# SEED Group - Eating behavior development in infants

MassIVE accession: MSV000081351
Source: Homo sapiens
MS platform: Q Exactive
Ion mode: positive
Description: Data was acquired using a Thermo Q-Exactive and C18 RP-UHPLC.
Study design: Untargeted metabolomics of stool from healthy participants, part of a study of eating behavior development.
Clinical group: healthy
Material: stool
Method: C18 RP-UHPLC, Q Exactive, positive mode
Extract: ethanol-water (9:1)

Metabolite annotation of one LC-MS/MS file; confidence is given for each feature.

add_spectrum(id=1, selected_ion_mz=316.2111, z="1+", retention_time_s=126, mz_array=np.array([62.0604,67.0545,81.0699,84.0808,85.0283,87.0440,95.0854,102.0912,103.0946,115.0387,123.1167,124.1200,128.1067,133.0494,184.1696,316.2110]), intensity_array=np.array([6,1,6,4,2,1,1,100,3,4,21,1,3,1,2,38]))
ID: Ion C16H30NO5+, likely [M+H]+ of C16H29NO5; structure open. Estimated probability 0.91.
Structure candidates for C16H29NO5 [M+H]+, most likely first: 11% COC(=O)CCC(=O)OCCN1C(C)(C)CC(O)CC1(C)C; 3% CC1(C)CC(OC(=O)CCCC(=O)O)CC(C)(C)N1CCO (in silico); 3% COC(=O)CCC(=O)OC1CC(C)(C)N(CCO)C(C)(C)C1 (in silico); 83% none of these
Peak formulas, by exact mass: 316.2110 = C16H30NO5+ (precursor); 123.1167 = C9H15+ (C7H15NO5 lost); 115.0387 = C5H7O3+; 102.0912 = C5H12NO+; 81.0699 = C6H9+; 62.0604 = C2H8NO+

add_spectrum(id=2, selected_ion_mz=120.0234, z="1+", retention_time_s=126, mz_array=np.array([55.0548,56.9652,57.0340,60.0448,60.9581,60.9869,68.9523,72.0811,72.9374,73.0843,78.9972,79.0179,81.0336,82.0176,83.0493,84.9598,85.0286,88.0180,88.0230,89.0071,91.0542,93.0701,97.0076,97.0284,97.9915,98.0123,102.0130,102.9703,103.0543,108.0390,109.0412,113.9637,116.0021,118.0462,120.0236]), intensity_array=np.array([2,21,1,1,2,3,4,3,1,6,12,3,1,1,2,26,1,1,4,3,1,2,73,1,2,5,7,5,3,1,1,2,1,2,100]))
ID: No annotation.

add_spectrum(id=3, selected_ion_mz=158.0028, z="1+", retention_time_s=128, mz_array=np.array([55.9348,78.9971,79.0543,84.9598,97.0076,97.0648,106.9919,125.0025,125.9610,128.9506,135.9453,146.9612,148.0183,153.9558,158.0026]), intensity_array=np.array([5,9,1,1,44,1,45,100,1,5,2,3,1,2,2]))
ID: No annotation.

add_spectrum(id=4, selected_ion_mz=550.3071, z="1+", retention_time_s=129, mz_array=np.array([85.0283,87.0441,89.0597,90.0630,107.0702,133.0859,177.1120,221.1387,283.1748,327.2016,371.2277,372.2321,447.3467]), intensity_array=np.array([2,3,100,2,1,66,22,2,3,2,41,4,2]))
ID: Ion C22H48NO14+, likely [M+NH4]+ of C22H44O14; structure open. Estimated probability 0.99.
Structure candidates for C22H44O14 [M+NH4]+, most likely first: 20% OCCOCCOCCOCCOCCOCCOCCOCCOC1OC(CO)C(O)C(O)C1O (in silico); 80% none of these
Peak formulas, by exact mass: 371.2277 = C16H35O9+ (C6H13NO5 lost); 177.1120 = C8H17O4+; 89.0597 = C4H9O2+

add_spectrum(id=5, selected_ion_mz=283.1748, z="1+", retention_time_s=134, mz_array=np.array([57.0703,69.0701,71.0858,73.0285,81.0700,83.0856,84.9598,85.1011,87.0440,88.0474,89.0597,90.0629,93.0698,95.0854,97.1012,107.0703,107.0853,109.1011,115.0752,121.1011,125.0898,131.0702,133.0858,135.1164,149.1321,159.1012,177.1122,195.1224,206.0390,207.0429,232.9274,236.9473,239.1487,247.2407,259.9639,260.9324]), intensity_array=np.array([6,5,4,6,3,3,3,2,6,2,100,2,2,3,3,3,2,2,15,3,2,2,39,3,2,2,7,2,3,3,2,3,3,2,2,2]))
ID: Tentative: Hexaethylene glycol (C12H26O7, [M+H]+), OCCOCCOCCOCCOCCOCCO, or a close isomer.
Peak formulas, by exact mass: 239.1487 = C10H23O6+ (C2H4O lost); 195.1224 = C8H19O5+ (C4H8O2 lost); 177.1122 = C8H17O4+ (C4H10O3 lost); 89.0597 = C4H9O2+ (C8H18O5 lost); 87.0440 = C4H7O2+ (C8H20O5 lost)

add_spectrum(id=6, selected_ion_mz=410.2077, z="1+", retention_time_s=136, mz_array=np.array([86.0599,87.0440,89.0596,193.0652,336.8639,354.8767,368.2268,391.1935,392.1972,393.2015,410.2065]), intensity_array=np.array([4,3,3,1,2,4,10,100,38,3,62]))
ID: No confident match or formula.

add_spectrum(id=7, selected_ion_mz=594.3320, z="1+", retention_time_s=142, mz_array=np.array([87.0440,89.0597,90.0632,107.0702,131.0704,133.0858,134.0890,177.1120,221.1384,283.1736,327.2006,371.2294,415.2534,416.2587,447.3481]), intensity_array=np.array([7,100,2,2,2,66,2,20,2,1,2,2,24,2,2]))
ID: Ion C24H52NO15+, likely [M+NH4]+ of C24H48O15; structure open. Estimated probability 0.99.
Structure candidates for C24H48O15 [M+NH4]+, most likely first: 21% OCCOCCOCCOCCOCCOCCOCCOCCOCCOC1OC(CO)C(O)C(O)C1O (in silico); 79% none of these
Peak formulas, by exact mass: 415.2534 = C18H39O10+ (C6H13NO5 lost); 177.1120 = C8H17O4+; 89.0597 = C4H9O2+; 87.0440 = C4H7O2+

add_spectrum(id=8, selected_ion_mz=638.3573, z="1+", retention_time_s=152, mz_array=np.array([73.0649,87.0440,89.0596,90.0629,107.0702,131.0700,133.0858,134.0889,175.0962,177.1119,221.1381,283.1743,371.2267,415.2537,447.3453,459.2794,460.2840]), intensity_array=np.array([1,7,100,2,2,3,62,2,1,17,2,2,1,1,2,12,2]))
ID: Ion C26H56NO16+, likely [M+NH4]+ of C26H52O16; structure open. Estimated probability 0.97.
Structure candidates for C26H52O16 [M+NH4]+, most likely first: 18% OCCOCCOCCOCCOCCOCCOCCOCCOCCOCCOC1OC(CO)C(O)C(O)C1O (in silico); 4% OCCOCCOCCOCCOCCOCCOCCOCCOCCOCCOCC1OC(O)C(O)C(O)C1O; 78% none of these
Peak formulas, by exact mass: 459.2794 = C20H43O11+ (C6H13NO5 lost); 177.1119 = C8H17O4+; 89.0596 = C4H9O2+; 87.0440 = C4H7O2+

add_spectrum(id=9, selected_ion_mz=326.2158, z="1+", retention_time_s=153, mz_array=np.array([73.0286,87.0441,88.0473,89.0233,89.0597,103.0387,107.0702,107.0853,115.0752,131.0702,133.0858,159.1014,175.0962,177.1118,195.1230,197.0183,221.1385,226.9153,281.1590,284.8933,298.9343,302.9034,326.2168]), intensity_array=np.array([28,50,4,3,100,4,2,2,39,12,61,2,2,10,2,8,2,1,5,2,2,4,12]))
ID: Ion C14H32NO7+, likely [M+NH4]+ of C14H28O7; structure open. Estimated probability 0.90.
Structure candidates, most likely first: 45% 21-Crown-7, C1COCCOCCOCCOCCOCCOCCO1 as [M+NH4]+; 12% C=COCCOCCOCCOCCOCCOCCO as [M+NH4]+; 7% 2-methyl-1,3,6,9,12,15,18-heptaoxacycloicosane, CC1OCCOCCOCCOCCOCCOCCO1 as [M+NH4]+; 3% NCCOCCOCCOCCOCCOCCOCCO as [M+H]+; 33% none of these
Peak formulas, by exact mass: 326.2168 = C14H32NO7+ (precursor); 281.1590 = C12H25O7+ (C2H7N lost); 177.1118 = C8H17O4+ (C6H15NO3 lost); 131.0702 = C6H11O3+ (C8H21NO4 lost); 115.0752 = C6H11O2+; 103.0387 = C4H7O3+; 89.0597 = C4H9O2+; 87.0441 = C4H7O2+; 73.0286 = C3H5O2+

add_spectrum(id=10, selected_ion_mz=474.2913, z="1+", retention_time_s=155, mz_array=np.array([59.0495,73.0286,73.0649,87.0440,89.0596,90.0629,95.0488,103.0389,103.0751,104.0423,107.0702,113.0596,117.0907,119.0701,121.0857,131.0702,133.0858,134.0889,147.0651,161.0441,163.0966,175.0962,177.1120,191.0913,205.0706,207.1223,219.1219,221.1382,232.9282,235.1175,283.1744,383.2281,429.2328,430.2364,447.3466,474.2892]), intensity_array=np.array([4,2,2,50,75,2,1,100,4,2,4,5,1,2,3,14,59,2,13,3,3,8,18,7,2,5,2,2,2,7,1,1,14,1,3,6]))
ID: Ion C20H44NO11+, likely [M+NH4]+ of C20H40O11; structure open. Estimated probability 0.98.
Structure candidates for C20H40O11 [M+NH4]+, most likely first: 19% CCOC(=O)COCCOCCOCCOCCOCCOCCOCCOCCO (in silico); 81% none of these
Peak formulas, by exact mass: 474.2892 = C20H44NO11+ (precursor); 429.2328 = C18H37O11+ (C2H7N lost); 235.1175 = C10H19O6+; 207.1223 = C9H19O5+; 191.0913 = C8H15O5+; 177.1120 = C8H17O4+; 175.0962 = C8H15O4+; 147.0651 = C6H11O4+; 131.0702 = C6H11O3+; 113.0596 = C6H9O2+; 103.0389 = C4H7O3+; 89.0596 = C4H9O2+; 87.0440 = C4H7O2+; 59.0495 = C3H7O+

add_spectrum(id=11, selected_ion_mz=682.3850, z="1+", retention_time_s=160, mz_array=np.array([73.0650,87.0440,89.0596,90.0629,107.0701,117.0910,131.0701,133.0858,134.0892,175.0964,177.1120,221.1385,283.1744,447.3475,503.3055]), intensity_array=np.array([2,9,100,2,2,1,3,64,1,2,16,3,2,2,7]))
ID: Ion C28H60NO17+, likely [M+NH4]+ of C28H56O17; structure open. Estimated probability 0.94.
Structure candidates for C28H56O17 [M+NH4]+, most likely first: 16% OCCOCCOCCOCCOCCOCCOCCOCCOCCOCCOCCOC1OC(CO)C(O)C(O)C1O (in silico); 84% none of these
Peak formulas, by exact mass: 503.3055 = C22H47O12+ (C6H13NO5 lost); 177.1120 = C8H17O4+; 89.0596 = C4H9O2+; 87.0440 = C4H7O2+

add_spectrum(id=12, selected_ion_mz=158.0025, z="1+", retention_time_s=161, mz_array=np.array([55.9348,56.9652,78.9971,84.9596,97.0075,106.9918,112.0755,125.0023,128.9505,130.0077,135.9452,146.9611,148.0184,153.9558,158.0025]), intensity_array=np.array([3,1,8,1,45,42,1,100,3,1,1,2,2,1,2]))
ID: No confident match or formula.

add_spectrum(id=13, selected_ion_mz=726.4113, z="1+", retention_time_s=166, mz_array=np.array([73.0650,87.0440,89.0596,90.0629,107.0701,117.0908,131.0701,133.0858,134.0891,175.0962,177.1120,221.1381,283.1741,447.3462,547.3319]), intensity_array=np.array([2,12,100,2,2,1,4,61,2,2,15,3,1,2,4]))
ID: Ion C30H64NO18+, likely [M+NH4]+ of C30H60O18; structure open. Estimated probability 0.91.
Structure candidates for C30H60O18 [M+NH4]+, most likely first: 18% OCCOCCOCCOCCOCCOCCOCCOCCOCCOCCOCCOCCOC1OC(CO)C(O)C(O)C1O (in silico); 82% none of these
Peak formulas, by exact mass: 177.1120 = C8H17O4+; 89.0596 = C4H9O2+; 87.0440 = C4H7O2+

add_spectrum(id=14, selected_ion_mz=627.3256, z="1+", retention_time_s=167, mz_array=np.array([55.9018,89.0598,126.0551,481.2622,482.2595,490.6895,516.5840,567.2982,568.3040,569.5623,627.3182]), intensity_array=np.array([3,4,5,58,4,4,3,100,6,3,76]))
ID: No annotation.

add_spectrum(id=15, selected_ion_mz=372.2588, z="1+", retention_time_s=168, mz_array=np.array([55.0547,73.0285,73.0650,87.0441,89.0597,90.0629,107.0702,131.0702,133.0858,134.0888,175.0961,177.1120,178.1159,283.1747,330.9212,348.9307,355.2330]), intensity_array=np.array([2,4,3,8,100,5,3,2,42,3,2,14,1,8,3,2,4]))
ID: Ion C16H38NO8+, likely [M+NH4]+ of C16H34O8; structure open. Estimated probability 0.97.
Structure candidates for C16H34O8 [M+NH4]+, most likely first: 30% CCOCCOCCOCCOCCOCCOCCOCCO; 70% none of these
Peak formulas, by exact mass: 355.2330 = C16H35O8+ (NH3 lost); 283.1747 = C12H27O7+ (C4H11NO lost); 177.1120 = C8H17O4+ (C8H21NO4 lost); 89.0597 = C4H9O2+; 87.0441 = C4H7O2+; 73.0285 = C3H5O2+

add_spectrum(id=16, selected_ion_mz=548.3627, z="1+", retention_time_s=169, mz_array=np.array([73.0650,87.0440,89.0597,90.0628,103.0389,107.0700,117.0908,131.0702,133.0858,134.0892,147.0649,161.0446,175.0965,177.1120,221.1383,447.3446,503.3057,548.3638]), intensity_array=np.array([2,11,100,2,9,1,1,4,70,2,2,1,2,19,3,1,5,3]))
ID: Ion C24H54NO12+, likely [M+NH4]+ of C24H50O12; structure open. Estimated probability 0.94.
Structure candidates for C24H50O12 [M+NH4]+, most likely first: 13% CCOCCOCCOCCOCCOCCOCCOCCOCCOCCOCCOCCO (in silico); 87% none of these
Peak formulas, by exact mass: 548.3638 = C24H54NO12+ (precursor); 503.3057 = C22H47O12+ (C2H7N lost); 177.1120 = C8H17O4+; 103.0389 = C4H7O3+; 89.0597 = C4H9O2+; 87.0440 = C4H7O2+

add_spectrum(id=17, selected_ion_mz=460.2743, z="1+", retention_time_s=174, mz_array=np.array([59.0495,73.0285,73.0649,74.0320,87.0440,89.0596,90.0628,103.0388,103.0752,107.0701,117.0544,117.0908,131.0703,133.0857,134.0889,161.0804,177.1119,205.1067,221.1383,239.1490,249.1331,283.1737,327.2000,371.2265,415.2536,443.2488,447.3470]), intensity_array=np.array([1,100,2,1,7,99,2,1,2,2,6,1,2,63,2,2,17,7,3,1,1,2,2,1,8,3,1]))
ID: Ion C19H42NO11+, likely [M+NH4]+ of C19H38O11; structure open. Likely class: Carboxylic acids and derivatives. Estimated probability 0.96.
Structure candidates for C19H38O11 [M+NH4]+, most likely first: 21% O=COCCOCCOCCOCCOCCOCCOCCOCCOCCO (in silico); 79% none of these
Peak formulas, by exact mass: 415.2536 = C18H39O10+ (CH3NO lost); 205.1067 = C9H17O5+; 177.1119 = C8H17O4+; 117.0544 = C5H9O3+; 89.0596 = C4H9O2+; 87.0440 = C4H7O2+; 73.0285 = C3H5O2+

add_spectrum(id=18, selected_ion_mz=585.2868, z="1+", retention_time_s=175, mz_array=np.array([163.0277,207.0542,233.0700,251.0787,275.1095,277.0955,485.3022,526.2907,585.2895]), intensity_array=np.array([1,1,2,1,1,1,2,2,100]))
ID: Not annotated.
